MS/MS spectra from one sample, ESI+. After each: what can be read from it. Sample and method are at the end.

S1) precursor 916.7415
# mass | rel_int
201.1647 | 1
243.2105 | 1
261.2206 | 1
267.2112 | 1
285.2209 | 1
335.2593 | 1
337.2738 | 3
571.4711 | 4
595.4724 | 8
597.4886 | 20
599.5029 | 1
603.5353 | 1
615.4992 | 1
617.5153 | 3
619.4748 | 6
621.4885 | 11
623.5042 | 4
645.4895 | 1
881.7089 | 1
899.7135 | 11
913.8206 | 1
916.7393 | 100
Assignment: Level 3: TG 56:10 | C59H94O6 | [M+NH4]+. Retention 9.6 min.
Assigned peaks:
- 285.2209 = C20H29O+
- 335.2593 = C21H35O3+
- 337.2738 = C21H37O3+
- 571.4711 = C37H63O4+
- 595.4724 = C39H63O4+
- 597.4886 = C39H65O4+
- 603.5353 = C39H71O4+
- 617.5153 = C39H69O5+
- 619.4748 = C41H63O4+
- 621.4885 = C41H65O4+
- 623.5042 = C41H67O4+
- 645.4895 = C43H65O4+
- 899.7135 = C59H95O6+ (NH3 lost)
- 916.7393 = C59H98NO6+ (precursor)

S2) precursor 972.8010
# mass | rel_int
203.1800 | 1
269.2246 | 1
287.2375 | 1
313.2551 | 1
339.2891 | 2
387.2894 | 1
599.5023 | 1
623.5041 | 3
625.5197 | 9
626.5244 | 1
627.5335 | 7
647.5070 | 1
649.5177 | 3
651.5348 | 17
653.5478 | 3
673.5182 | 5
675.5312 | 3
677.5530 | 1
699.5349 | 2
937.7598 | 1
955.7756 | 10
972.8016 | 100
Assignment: triacylglycerol; TG 60:10; C63H102O6; [M+NH4]+. Retention 10.1 min.
Assigned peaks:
- 203.1800 = C15H23+
- 287.2375 = C20H31O+
- 339.2891 = C21H39O3+
- 387.2894 = C25H39O3+
- 599.5023 = C39H67O4+
- 623.5041 = C41H67O4+
- 625.5197 = C41H69O4+
- 627.5335 = C41H71O4+
- 647.5070 = C43H67O4+
- 649.5177 = C43H69O4+
- 651.5348 = C43H71O4+
- 653.5478 = C43H73O4+
- 673.5182 = C45H69O4+
- 675.5312 = C45H71O4+
- 677.5530 = C45H73O4+
- 699.5349 = C47H71O4+
- 937.7598 = C63H101O5+ (H2O + NH3 lost)
- 955.7756 = C63H103O6+ (NH3 lost)
- 972.8016 = C63H106NO6+ (precursor)

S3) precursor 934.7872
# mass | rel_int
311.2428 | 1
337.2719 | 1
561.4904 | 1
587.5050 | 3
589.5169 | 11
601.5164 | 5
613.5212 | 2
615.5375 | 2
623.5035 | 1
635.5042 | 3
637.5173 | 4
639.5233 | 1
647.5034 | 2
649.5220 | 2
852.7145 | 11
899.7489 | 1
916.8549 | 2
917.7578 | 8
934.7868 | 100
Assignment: Level 3: TG 57:8 | C60H100O6 | [M+NH4]+. Retention 10.1 min.
Assigned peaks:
- 337.2719 = C21H37O3+
- 587.5050 = C38H67O4+
- 589.5169 = C38H69O4+
- 601.5164 = C39H69O4+
- 613.5212 = C40H69O4+
- 623.5035 = C41H67O4+
- 635.5042 = C42H67O4+
- 637.5173 = C42H69O4+
- 647.5034 = C43H67O4+
- 649.5220 = C43H69O4+
- 899.7489 = C60H99O5+ (H2O + NH3 lost)
- 917.7578 = C60H101O6+ (NH3 lost)
- 934.7868 = C60H104NO6+ (precursor)

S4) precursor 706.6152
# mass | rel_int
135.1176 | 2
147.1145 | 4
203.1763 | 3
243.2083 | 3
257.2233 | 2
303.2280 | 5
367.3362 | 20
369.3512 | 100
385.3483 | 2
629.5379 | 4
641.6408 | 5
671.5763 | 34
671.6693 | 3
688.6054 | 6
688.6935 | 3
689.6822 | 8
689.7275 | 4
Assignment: Lipid CE 20:4;O (C47H76O3, [M+NH4]+); chains and positions are not fixed. Estimated probability 0.97. Retention 9.2 min.
Assigned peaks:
- 367.3362 = C27H43+
- 369.3512 = C27H45+
- 671.5763 = C47H75O2+ (H2O + NH3 lost)
- 688.6054 = C47H78NO2+ (H2O lost)

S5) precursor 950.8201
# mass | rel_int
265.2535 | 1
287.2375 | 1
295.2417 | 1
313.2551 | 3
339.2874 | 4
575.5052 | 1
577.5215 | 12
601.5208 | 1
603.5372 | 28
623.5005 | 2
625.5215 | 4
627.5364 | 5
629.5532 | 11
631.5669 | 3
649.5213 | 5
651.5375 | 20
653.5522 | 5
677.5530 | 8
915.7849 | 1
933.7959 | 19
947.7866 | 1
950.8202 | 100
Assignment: Ion formula C61H108NO6+; adduct and structure open. Likely class: Glycerolipids. Estimated probability 1.00. Retention 10.4 min.
Assigned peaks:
- 575.5052 = C37H67O4+
- 577.5215 = C37H69O4+
- 601.5208 = C39H69O4+
- 603.5372 = C39H71O4+
- 623.5005 = C41H67O4+
- 625.5215 = C41H69O4+
- 627.5364 = C41H71O4+
- 631.5669 = C41H75O4+
- 649.5213 = C43H69O4+
- 651.5375 = C43H71O4+
- 653.5522 = C43H73O4+
- 677.5530 = C45H73O4+
- 915.7849 = C61H103O5+ (H2O + NH3 lost)
- 933.7959 = C61H105O6+ (NH3 lost)
- 950.8202 = C61H108NO6+ (precursor)

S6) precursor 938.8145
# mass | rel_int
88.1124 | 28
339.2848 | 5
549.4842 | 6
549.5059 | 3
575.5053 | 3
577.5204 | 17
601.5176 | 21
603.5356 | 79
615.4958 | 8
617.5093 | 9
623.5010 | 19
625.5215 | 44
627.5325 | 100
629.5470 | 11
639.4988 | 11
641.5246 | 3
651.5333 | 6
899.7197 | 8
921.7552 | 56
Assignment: Ion formula C60H108NO6+; adduct and structure open. Likely class: Glycerolipids. Estimated probability 0.98. Retention 9.9 min.
Assigned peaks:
- 577.5204 = C37H69O4+
- 601.5176 = C39H69O4+
- 603.5356 = C39H71O4+
- 615.4958 = C39H67O5+
- 623.5010 = C41H67O4+
- 625.5215 = C41H69O4+
- 627.5325 = C41H71O4+
- 629.5470 = C41H73O4+
- 639.4988 = C41H67O5+
- 651.5333 = C43H71O4+

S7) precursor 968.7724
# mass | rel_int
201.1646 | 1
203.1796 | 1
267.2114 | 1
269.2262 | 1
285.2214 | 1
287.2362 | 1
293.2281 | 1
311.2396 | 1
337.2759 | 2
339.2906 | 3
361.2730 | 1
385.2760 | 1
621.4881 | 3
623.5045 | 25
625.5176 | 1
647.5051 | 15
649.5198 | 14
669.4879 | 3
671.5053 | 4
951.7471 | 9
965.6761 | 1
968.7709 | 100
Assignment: [M+NH4]+ of TG 60:12, C63H98O6 (rule-based lipid annotation). Retention 9.9 min.
Assigned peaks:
- 269.2262 = C20H29+
- 339.2906 = C21H39O3+
- 621.4881 = C41H65O4+
- 623.5045 = C41H67O4+
- 647.5051 = C43H67O4+
- 649.5198 = C43H69O4+
- 669.4879 = C45H65O4+
- 671.5053 = C45H67O4+
- 951.7471 = C63H99O6+ (NH3 lost)
- 968.7709 = C63H102NO6+ (precursor)

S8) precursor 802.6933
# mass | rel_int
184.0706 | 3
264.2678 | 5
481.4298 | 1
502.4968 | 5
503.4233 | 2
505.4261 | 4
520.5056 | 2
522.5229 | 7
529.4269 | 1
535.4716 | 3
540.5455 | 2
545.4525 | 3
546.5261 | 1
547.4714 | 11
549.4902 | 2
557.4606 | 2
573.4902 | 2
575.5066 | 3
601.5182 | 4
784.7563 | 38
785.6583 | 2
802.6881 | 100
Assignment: [M+NH4]+ of TG 47:4, C50H88O6 (rule-based lipid annotation). Retention 9.6 min.
Assigned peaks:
- 264.2678 = C18H34N+
- 502.4968 = C34H64NO+
- 505.4261 = C32H57O4+
- 522.5229 = C34H68NO2+
- 535.4716 = C34H63O4+
- 547.4714 = C35H63O4+
- 549.4902 = C35H65O4+
- 573.4902 = C37H65O4+
- 575.5066 = C37H67O4+
- 601.5182 = C39H69O4+
- 802.6881 = C50H92NO6+ (precursor)

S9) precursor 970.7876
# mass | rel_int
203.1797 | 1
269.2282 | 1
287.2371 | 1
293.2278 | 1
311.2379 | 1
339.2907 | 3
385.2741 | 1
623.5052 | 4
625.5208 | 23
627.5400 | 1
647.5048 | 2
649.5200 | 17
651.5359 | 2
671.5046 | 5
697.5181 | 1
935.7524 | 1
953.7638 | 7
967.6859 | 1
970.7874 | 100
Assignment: Lipid: TG 60:11 (C63H100O6, [M+NH4]+). Retention 10.1 min.
Assigned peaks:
- 203.1797 = C15H23+
- 287.2371 = C20H31O+
- 311.2379 = C22H31O+
- 339.2907 = C21H39O3+
- 623.5052 = C41H67O4+
- 625.5208 = C41H69O4+
- 647.5048 = C43H67O4+
- 649.5200 = C43H69O4+
- 651.5359 = C43H71O4+
- 671.5046 = C45H67O4+
- 697.5181 = C47H69O4+
- 953.7638 = C63H101O6+ (NH3 lost)
- 970.7874 = C63H104NO6+ (precursor)

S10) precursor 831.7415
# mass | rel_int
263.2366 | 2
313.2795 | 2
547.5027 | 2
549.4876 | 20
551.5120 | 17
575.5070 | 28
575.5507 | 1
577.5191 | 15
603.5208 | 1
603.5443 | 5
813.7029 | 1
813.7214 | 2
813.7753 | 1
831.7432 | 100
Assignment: C53H99O6+; most likely C53H98O6 as [M+H]+. No structure assigned. Estimated probability 0.98. Retention 10.4 min.
Assigned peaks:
- 263.2366 = C18H31O+
- 549.4876 = C35H65O4+
- 575.5070 = C37H67O4+
- 577.5191 = C37H69O4+
- 831.7432 = C53H99O6+ (precursor)

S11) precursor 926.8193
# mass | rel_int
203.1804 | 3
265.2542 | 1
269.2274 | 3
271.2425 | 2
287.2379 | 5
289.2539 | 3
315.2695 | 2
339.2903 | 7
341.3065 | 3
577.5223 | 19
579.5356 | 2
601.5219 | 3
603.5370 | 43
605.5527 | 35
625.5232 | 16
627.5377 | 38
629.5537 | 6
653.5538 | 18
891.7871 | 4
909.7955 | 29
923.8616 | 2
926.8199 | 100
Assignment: Ion formula C59H108NO6+; adduct and structure open. Likely class: Glycerolipids. Estimated probability 1.00. Retention 10.5 min.
Assigned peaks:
- 203.1804 = C15H23+
- 269.2274 = C20H29+
- 271.2425 = C20H31+
- 287.2379 = C20H31O+
- 289.2539 = C20H33O+
- 315.2695 = C22H35O+
- 339.2903 = C21H39O3+
- 341.3065 = C21H41O3+
- 601.5219 = C39H69O4+
- 603.5370 = C39H71O4+
- 605.5527 = C39H73O4+
- 627.5377 = C41H71O4+
- 629.5537 = C41H73O4+
- 653.5538 = C43H73O4+
- 909.7955 = C59H105O6+ (NH3 lost)
- 926.8199 = C59H108NO6+ (precursor)

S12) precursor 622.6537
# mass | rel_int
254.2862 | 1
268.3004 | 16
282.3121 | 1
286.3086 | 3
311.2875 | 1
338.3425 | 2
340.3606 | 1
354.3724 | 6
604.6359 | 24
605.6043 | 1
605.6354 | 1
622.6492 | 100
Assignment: C41H84NO2+; most likely C41H83NO2 as [M+H]+. No structure assigned. Estimated probability 0.98. Retention 9.1 min.
Structure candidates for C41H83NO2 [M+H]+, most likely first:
- CCCCCCCCCCCCCCCCCCCCCCC(=O)NC(C)C(O)CCCCCCCCCCCCCCC (in silico) 0.19
- not listed 0.81
Assigned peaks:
- 268.3004 = C18H38N+
- 338.3425 = C22H44NO+
- 354.3724 = C23H48NO+
- 604.6359 = C41H82NO+ (H2O lost)
- 622.6492 = C41H84NO2+ (precursor)

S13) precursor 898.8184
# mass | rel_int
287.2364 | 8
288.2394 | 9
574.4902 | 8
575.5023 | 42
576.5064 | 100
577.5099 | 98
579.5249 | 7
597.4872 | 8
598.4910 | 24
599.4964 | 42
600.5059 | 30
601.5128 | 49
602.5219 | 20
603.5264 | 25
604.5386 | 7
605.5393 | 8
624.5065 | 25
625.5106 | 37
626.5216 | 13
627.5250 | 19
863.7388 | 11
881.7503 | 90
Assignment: Unassigned. Retention 10.1 min.

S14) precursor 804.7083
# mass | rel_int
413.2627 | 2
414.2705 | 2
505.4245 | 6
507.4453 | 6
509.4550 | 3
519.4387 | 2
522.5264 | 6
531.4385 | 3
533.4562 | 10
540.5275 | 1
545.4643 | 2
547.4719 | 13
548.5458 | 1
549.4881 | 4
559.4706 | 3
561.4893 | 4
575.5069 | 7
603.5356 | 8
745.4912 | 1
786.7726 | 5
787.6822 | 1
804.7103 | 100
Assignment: Ion formula C50H94NO6+; adduct and structure open. Estimated probability 0.98. Retention 9.8 min.
Assigned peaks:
- 505.4245 = C32H57O4+
- 509.4550 = C32H61O4+
- 519.4387 = C33H59O4+
- 522.5264 = C34H68NO2+
- 531.4385 = C34H59O4+
- 533.4562 = C34H61O4+
- 547.4719 = C35H63O4+
- 549.4881 = C35H65O4+
- 559.4706 = C36H63O4+
- 561.4893 = C36H65O4+
- 575.5069 = C37H67O4+
- 603.5356 = C39H71O4+
- 787.6822 = C50H91O6+ (NH3 lost)
- 804.7103 = C50H94NO6+ (precursor)

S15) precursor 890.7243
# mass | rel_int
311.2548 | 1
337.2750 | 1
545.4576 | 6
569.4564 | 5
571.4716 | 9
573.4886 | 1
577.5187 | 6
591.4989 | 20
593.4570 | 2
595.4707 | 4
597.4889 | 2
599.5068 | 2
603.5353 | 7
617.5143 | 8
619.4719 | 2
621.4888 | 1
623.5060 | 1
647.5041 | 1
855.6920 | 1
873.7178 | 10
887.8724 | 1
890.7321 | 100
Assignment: Level 4: C57H96NO6+. Retention 9.6 min.
Assigned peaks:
- 545.4576 = C35H61O4+
- 569.4564 = C37H61O4+
- 571.4716 = C37H63O4+
- 577.5187 = C37H69O4+
- 591.4989 = C37H67O5+
- 593.4570 = C39H61O4+
- 595.4707 = C39H63O4+
- 597.4889 = C39H65O4+
- 603.5353 = C39H71O4+
- 617.5143 = C39H69O5+
- 619.4719 = C41H63O4+
- 621.4888 = C41H65O4+
- 623.5060 = C41H67O4+
- 647.5041 = C43H67O4+
- 873.7178 = C57H95NO5+•
- 890.7321 = C57H96NO6+ (precursor)

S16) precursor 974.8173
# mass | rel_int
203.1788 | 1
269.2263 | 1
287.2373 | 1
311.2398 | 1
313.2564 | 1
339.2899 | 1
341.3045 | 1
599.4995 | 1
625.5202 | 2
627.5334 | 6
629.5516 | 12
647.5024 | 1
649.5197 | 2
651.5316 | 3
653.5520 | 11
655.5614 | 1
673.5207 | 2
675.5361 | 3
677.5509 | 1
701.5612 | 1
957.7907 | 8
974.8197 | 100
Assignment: triacylglycerol; TG 60:9; C63H104O6; [M+NH4]+. Retention 10.3 min.
Assigned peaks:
- 203.1788 = C15H23+
- 269.2263 = C20H29+
- 287.2373 = C20H31O+
- 339.2899 = C21H39O3+
- 341.3045 = C21H41O3+
- 625.5202 = C41H69O4+
- 627.5334 = C41H71O4+
- 629.5516 = C41H73O4+
- 647.5024 = C43H67O4+
- 649.5197 = C43H69O4+
- 651.5316 = C43H71O4+
- 653.5520 = C43H73O4+
- 673.5207 = C45H69O4+
- 675.5361 = C45H71O4+
- 677.5509 = C45H73O4+
- 957.7907 = C63H105O6+ (NH3 lost)
- 974.8197 = C63H108NO6+ (precursor)

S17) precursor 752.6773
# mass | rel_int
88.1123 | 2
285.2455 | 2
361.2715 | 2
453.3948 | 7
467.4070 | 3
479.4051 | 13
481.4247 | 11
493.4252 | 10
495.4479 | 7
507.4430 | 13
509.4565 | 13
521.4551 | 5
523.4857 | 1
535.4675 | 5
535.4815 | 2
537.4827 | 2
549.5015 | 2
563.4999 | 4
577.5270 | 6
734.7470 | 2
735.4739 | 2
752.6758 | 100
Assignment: Ion formula C46H90NO6+; adduct and structure open. Estimated probability 1.00. Retention 9.7 min.
Assigned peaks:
- 285.2455 = C20H31N+•
- 453.3948 = C28H53O4+
- 467.4070 = C29H55O4+
- 481.4247 = C30H57O4+
- 493.4252 = C31H57O4+
- 507.4430 = C32H59O4+
- 509.4565 = C32H61O4+
- 521.4551 = C33H61O4+
- 752.6758 = C46H90NO6+ (precursor)

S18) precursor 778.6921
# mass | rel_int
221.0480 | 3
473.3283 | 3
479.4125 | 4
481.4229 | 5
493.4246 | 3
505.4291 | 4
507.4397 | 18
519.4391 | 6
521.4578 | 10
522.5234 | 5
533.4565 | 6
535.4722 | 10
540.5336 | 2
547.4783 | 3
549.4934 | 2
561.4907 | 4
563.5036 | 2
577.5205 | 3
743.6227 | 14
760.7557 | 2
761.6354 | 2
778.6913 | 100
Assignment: Ion formula C48H92NO6+; adduct and structure open. Estimated probability 1.00. Retention 9.7 min.
Assigned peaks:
- 479.4125 = C30H55O4+
- 481.4229 = C30H57O4+
- 493.4246 = C31H57O4+
- 507.4397 = C32H59O4+
- 519.4391 = C33H59O4+
- 521.4578 = C33H61O4+
- 522.5234 = C34H68NO2+
- 533.4565 = C34H61O4+
- 535.4722 = C34H63O4+
- 540.5336 = C34H70NO3+
- 561.4907 = C36H65O4+
- 563.5036 = C36H67O4+
- 577.5205 = C37H69O4+
- 778.6913 = C48H92NO6+ (precursor)

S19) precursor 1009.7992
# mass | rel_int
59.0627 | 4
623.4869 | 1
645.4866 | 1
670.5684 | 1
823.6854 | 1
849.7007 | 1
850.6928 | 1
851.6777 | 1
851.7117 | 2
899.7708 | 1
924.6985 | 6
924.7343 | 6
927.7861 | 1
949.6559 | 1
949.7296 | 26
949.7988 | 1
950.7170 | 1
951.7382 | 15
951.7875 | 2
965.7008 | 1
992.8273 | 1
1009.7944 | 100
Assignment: Ion formula C65H105N2O6+; adduct and structure open. Another ion of the same compound would help confirm this. Estimated probability 0.96. Retention 9.9 min.
Assigned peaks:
- 850.6928 = C54H92NO6+
- 924.6985 = C59H92N2O6+•
- 927.7861 = C62H103O5+ (C3H2N2O lost)
- 949.7296 = C63H97O6+ (C2H8N2 lost)
- 951.7875 = C63H103N2O4+ (C2H2O2 lost)
- 1009.7944 = C65H105N2O6+ (precursor)

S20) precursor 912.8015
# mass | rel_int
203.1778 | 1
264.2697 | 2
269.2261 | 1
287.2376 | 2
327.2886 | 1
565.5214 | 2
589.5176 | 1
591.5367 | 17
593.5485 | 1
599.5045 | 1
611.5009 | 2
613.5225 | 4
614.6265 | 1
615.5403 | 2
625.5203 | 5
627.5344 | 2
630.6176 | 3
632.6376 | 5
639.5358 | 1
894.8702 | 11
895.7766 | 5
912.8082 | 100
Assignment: Ion formula C58H106NO6+; adduct and structure open. Estimated probability 0.99. Retention 10.5 min.
Assigned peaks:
- 264.2697 = C18H34N+
- 269.2261 = C20H29+
- 287.2376 = C20H31O+
- 327.2886 = C20H39O3+
- 565.5214 = C36H69O4+
- 589.5176 = C38H69O4+
- 591.5367 = C38H71O4+
- 593.5485 = C38H73O4+
- 599.5045 = C39H67O4+
- 611.5009 = C40H67O4+
- 613.5225 = C40H69O4+
- 614.6265 = C42H80NO+
- 625.5203 = C41H69O4+
- 627.5344 = C41H71O4+
- 630.6176 = C42H80NO2+
- 632.6376 = C42H82NO2+
- 639.5358 = C42H71O4+
- 895.7766 = C58H103O6+ (NH3 lost)
- 912.8082 = C58H106NO6+ (precursor)

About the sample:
Source: Homo sapiens
Run details: method: reversed-phase LC-MS QTOF positive mode; material: plasma; neuropathy: no neuropathy; clinical group: Pre-diabetic
Dataset: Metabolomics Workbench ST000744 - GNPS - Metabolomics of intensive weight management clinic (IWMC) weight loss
